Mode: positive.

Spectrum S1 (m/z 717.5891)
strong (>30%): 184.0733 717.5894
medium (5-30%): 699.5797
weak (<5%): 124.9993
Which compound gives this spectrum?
[M+H]+ of SM 35:1;O2, C40H81N2O6P (rule-based lipid annotation). Observed at 5.7 min.
Fragment ions: m/z 184.0733 C5H15NO4P+; m/z 699.5797 C40H80N2O5P+ (H2O lost); m/z 717.5894 C40H82N2O6P+ (precursor)

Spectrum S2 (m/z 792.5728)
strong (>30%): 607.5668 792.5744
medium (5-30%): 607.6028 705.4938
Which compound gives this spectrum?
The ion is C42H83NO10P+. Class: Glycerophospholipids. Estimated probability 1.00. Observed at 6.8 min.
Fragment ions: m/z 607.5668 C39H75O4+; m/z 607.6028 C40H79O3+; m/z 792.5744 C42H83NO10P+ (precursor)

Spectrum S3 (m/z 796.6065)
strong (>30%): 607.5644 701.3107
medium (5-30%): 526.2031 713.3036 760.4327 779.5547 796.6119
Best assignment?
[M+NH4]+ of PG 36:0, C42H83O10P (rule-based lipid annotation). Sum composition; the individual chains are not resolved. Observed at 6.8 min.
Fragment ions: m/z 607.5644 C39H75O4+; m/z 796.6119 C42H87NO10P+ (precursor)

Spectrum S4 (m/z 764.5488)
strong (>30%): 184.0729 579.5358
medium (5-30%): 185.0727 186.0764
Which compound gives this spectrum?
[M+H]+ of PS 34:0, C40H78NO10P. Estimated probability 1.00. Observed at 7.5 min.
Fragment ions: m/z 184.0729 C5H15NO4P+; m/z 579.5358 C37H71O4+

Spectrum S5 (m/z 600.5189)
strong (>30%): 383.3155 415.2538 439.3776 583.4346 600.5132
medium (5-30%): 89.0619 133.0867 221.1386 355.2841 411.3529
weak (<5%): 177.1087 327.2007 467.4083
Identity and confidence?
triacylglycerol; TG 32:0; C35H66O6; [M+NH4]+. Observed at 7.8 min.
Fragment ions: m/z 355.2841 C21H39O4+; m/z 383.3155 C23H43O4+; m/z 439.3776 C27H51O4+; m/z 467.4083 C29H55O4+; m/z 600.5132 C35H70NO6+ (precursor)

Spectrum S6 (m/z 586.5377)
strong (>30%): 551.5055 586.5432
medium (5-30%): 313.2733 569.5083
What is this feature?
C35H72NO5+; most likely C35H68O5 as [M+NH4]+. No structure assigned. Class: Glycerolipids. Estimated probability 0.99. Observed at 7.9 min.
Fragment ions: m/z 313.2733 C19H37O3+; m/z 551.5055 C35H67O4+ (H2O + NH3 lost); m/z 586.5432 C35H72NO5+ (precursor)

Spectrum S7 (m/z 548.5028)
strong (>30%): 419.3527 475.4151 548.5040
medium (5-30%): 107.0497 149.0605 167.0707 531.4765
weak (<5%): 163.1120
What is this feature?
The ion is C35H66NO3+. Class: Fatty Acyls. Estimated probability 1.00. Observed at 8.2 min.
Fragment ions: m/z 107.0497 C7H7O+; m/z 149.0605 C9H9O2+; m/z 163.1120 C11H15O+; m/z 167.0707 C9H11O3+; m/z 419.3527 C27H47O3+; m/z 475.4151 C31H55O3+ (C4H11N lost); m/z 531.4765 C35H63O3+ (NH3 lost); m/z 548.5040 C35H66NO3+ (precursor)

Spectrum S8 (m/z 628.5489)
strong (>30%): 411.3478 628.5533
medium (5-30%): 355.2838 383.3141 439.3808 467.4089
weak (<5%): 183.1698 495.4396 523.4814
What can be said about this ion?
[M+NH4]+ of TG 34:0, C37H70O6 (rule-based lipid annotation). Observed at 8.3 min.
Fragment ions: m/z 355.2838 C21H39O4+; m/z 383.3141 C23H43O4+; m/z 411.3478 C25H47O4+; m/z 439.3808 C27H51O4+; m/z 467.4089 C29H55O4+; m/z 495.4396 C31H59O4+; m/z 628.5533 C37H74NO6+ (precursor)

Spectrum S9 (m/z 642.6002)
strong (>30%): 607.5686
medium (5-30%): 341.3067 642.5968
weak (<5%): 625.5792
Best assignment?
Tentative composition C39H80NO5+. Observed at 8.9 min.
Fragment ions: m/z 341.3067 C21H41O3+; m/z 607.5686 C39H75O4+ (H2O + NH3 lost); m/z 625.5792 C39H77O5+ (NH3 lost); m/z 642.5968 C39H80NO5+ (precursor)

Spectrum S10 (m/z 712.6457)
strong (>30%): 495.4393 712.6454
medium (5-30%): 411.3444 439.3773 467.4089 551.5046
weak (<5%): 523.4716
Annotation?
Lipid: TG 40:0 (C43H82O6, [M+NH4]+). Observed at 9.5 min.
Fragment ions: m/z 411.3444 C25H47O4+; m/z 439.3773 C27H51O4+; m/z 467.4089 C29H55O4+; m/z 495.4393 C31H59O4+; m/z 523.4716 C33H63O4+; m/z 551.5046 C35H67O4+; m/z 712.6454 C43H86NO6+ (precursor)

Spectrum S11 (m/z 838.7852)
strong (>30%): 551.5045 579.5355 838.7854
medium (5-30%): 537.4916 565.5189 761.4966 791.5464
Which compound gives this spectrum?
triacylglycerol; TG 49:0; C52H100O6; [M+NH4]+. Observed at 10.7 min.
Fragment ions: m/z 537.4916 C34H65O4+; m/z 551.5045 C35H67O4+; m/z 565.5189 C36H69O4+; m/z 579.5355 C37H71O4+; m/z 838.7854 C52H104NO6+ (precursor)

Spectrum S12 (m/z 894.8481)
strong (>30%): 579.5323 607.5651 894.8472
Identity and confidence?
Level 3: TG 53:0 | C56H108O6 | [M+NH4]+. Observed at 11.0 min.
Fragment ions: m/z 579.5323 C37H71O4+; m/z 607.5651 C39H75O4+; m/z 894.8472 C56H112NO6+ (precursor)

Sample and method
Species: Rattus norvegicus
Material: lipid standards
Method: positive mode
Run type: standard
Title: Metabolomics Workbench ST000671 - GNPS - LCR/HCR rat mitochondrial study
